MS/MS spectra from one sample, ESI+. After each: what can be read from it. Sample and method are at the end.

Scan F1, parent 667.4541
Tall [>20%]: 667.454 [C39H64NaO7+ (precursor)]
Short [<5%]: 317.209 [C18H30NaO3+]	373.236 [C21H34NaO4+]	93.070 [C7H9+]	67.055 [C5H7+]	79.055 [C6H7+]	91.055 [C7H7+]	81.070 [C6H9+]	105.070 [C8H9+]	119.086 [C9H11+]	95.086 [C7H11+]	107.086 [C8H11+]	121.102 [C9H13+]	133.102 [C10H13+]	147.117 [C11H15+]	55.055 [C4H7+]	69.071 [C5H9+]	117.071 [C9H9+]	299.200 [C18H28NaO2+]	363.177	135.117 [C10H15+]	145.101 [C11H13+]
-> C39H64NaO7+; most likely C39H64O7 as [M+Na]+. No structure assigned. Collision energy 27.5.
Chance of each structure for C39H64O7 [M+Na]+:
  DG(9D3/9D3/0:0), CCCc1oc(CCCCCCCCC(=O)OCC(CO)OC(=O)CCCCCCCCc2oc(CCC)c(C)c2C)c(C)c1C: 0.41
  CCCCCCc1ccc(CCCCCCCC(=O)OCC(O)COC(=O)CCCCCCCc2ccc(CCCCCC)o2)o1: 0.07
  CCCc1oc(CCCCCCCCC(=O)OCC(O)COC(=O)CCCCCCCCc2oc(CCC)c(C)c2C)c(C)c1C (in silico): 0.04
  something else: 0.48

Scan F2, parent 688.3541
Tall [>20%]: 283.154 [C15H23O5+]	491.264 [C27H39O8+]
Medium [5-20%]: 163.112 [C11H15O+]	93.070 [C7H9+]	79.055 [C6H7+]	145.101 [C11H13+]	81.071 [C6H9+]	107.086 [C8H11+]	55.055 [C4H7+]	91.055 [C7H7+]	81.034 [C5H5O+]	135.117 [C10H15+]	83.086 [C6H11+]	83.050 [C5H7O+]	67.055 [C5H7+]	83.013 [C4H3O2+]	123.081 [C8H11O+]	57.034 [C3H5O+]	105.070 [C8H9+]	119.086 [C9H11+]	107.050 [C7H7O+]	121.101 [C9H13+]
-> C33H54NO14+; most likely C33H50O14 as [M+NH4]+. No structure assigned. Collision energy 27.5.

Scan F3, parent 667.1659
Tall [>20%]: 163.039 [C9H7O3+]
Medium [5-20%]: 135.044 [C8H7O2+]	145.029 [C9H5O2+]	295.060 [C17H11O5+]	133.029 [C8H5O2+]	123.044 [C7H7O2+]	313.071	151.039 [C8H7O3+]	117.034 [C8H5O+]
Short [<5%]: 89.039 [C7H5+]
-> Composition C33H31O15+; not identified further. Collision energy 27.5.

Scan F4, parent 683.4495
Tall [>20%]: 683.449 [C39H64NaO8+ (precursor)]
Medium [5-20%]: 333.204 [C18H30NaO4+]
Short [<5%]: 81.071 [C6H9+]	389.228	67.055 [C5H7+]	79.055 [C6H7+]	93.071 [C7H9+]	95.086 [C7H11+]	105.070 [C8H9+]	91.055 [C7H7+]	119.086 [C9H11+]	69.071 [C5H9+]	256.235	373.235 [C21H34NaO4+]	81.034 [C5H5O+]	107.086 [C8H11+]	145.102 [C11H13+]	83.086 [C6H11+]	117.071 [C9H9+]	55.055 [C4H7+]	131.086 [C10H11+]	133.102 [C10H13+]
-> C39H64NaO8+; most likely C39H64O8 as [M+Na]+. No structure assigned. Collision energy 27.5.

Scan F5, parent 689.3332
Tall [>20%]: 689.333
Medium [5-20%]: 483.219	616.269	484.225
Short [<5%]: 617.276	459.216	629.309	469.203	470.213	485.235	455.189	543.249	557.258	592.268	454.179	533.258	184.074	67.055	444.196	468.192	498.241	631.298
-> No confident match or formula. Collision energy 27.5.

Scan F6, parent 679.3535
Tall [>20%]: 337.237 [C20H33O4+]	293.211	97.102 [C7H13+]	319.227	69.071 [C5H9+]	139.112 [C9H15O+]	127.039 [C6H7O3+]	103.039 [C4H7O3+]	121.102 [C9H13+]	93.070 [C7H9+]	95.086 [C7H11+]	81.071 [C6H9+]	85.029 [C4H5O2+]	157.122 [C9H17O2+]	135.117 [C10H15+]	107.086 [C8H11+]	291.232	55.055 [C4H7+]	99.045 [C5H7O2+]	301.216	109.102 [C8H13+]	111.117 [C8H15+]
-> Composition C32H55O15+; not identified further. Collision energy 27.5.

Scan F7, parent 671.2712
Tall [>20%]: 622.219 [C35H32N3O8+ (loss of CH7NO)]	621.235 [C35H33N4O7+ (loss of CH6O2)]	639.245	654.245	653.260	671.268 [C36H39N4O9+ (precursor)]	590.191	607.218
Medium [5-20%]: 67.055 [C5H7+]	578.229 [C34H32N3O6+ (loss of C2H7NO3)]	81.071 [C6H9+]	334.141 [C16H20N3O5+]	79.055 [C6H7+]	546.204 [C33H28N3O5+]	91.055 [C7H7+]	81.034 [C5H5O+]	572.180 [C31H28N2O9+•]	93.070 [C7H9+]	589.204	95.050 [C6H7O+]	95.086 [C7H11+]	69.930
-> Composition C36H39N4O9+; not identified further. Collision energy 27.5.

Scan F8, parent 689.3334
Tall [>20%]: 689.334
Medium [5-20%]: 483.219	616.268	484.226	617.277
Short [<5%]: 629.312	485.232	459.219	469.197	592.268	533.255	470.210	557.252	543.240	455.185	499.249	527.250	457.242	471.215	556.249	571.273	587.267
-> Not annotated. Collision energy 27.5.

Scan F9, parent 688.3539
Tall [>20%]: 283.154 [C15H23O5+]	491.264 [C27H39O8+]	163.112 [C11H15O+]	227.128 [C12H19O4+]	135.117 [C10H15+]	93.070 [C7H9+]	145.101 [C11H13+]
Medium [5-20%]: 95.086 [C7H11+]	107.086 [C8H11+]	79.055 [C6H7+]	81.071 [C6H9+]	67.055 [C5H7+]	55.055 [C4H7+]	119.086 [C9H11+]	121.102 [C9H13+]	83.086 [C6H11+]	91.055 [C7H7+]	107.050 [C7H7O+]	181.122 [C11H17O2+]	117.070 [C9H9+]	57.034 [C3H5O+]	81.034 [C5H5O+]
-> C33H54NO14+; most likely C33H50O14 as [M+NH4]+. No structure assigned. Collision energy 27.5.

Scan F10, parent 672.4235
Tall [>20%]: 184.073 [C5H15NO4P+]	86.097 [C5H12N+]
Medium [5-20%]: 125.000 [C2H6O4P+]	672.422 [C35H63NO9P+ (precursor)]	60.082 [C3H10N+]
Short [<5%]: 71.074
-> Composition C35H63NO9P+; not identified further. Class: Glycerophospholipids. Collision energy 27.5.

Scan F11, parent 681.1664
Tall [>20%]: 287.055 [C15H11O6+]
Medium [5-20%]: 85.029 [C4H5O2+]	127.039 [C6H7O3+]	71.050 [C4H7O+]
Short [<5%]: 81.034 [C5H5O+]	109.029 [C6H5O2+]	69.034	87.008
-> Composition C30H33O18+; not identified further. Class: Flavonoids. Collision energy 27.5.

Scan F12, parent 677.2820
Tall [>20%]: 446.172 [C25H24N3O5+]	677.281 [C35H41N4O10+ (precursor)]	138.091 [C8H12NO+]	166.086 [C9H12NO2+]	645.255	599.250	110.097 [C7H12N+]	434.171 [C24H24N3O5+]	120.081 [C8H10N+]	627.245	96.081 [C6H10N+]	512.203	416.161 [C21H24N2O7+•]	251.118 [C16H15N2O+]	269.129 [C16H17N2O2+]	108.081 [C7H10N+]	506.191 [C24H30N2O10+•]	94.066 [C6H8N+]	93.070 [C7H9+]	494.190 [C23H30N2O10+•]	249.102	659.274 [C35H39N4O9+ (loss of H2O)]
-> C35H41N4O10+; most likely C35H40N4O10 as [M+H]+. No structure assigned. Class: Tetrapyrroles and derivatives. Collision energy 27.5.
Chance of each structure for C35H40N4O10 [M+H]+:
  COC(=O)C1C(=O)c2c([nH]c(Cc3[nH]c(C=O)c(C)c3CCO)c2C)C1=C1N=C(C=C2NC(=O)C(C(O)CO)=C2C)C(C)C1CCC(=O)O (in silico): 0.15
  something else: 0.85

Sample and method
Study organism: Canna indica
MS platform: Q Exactive
Project: Reference metabolome of Canna indica, several tissues, redundant spectra removed
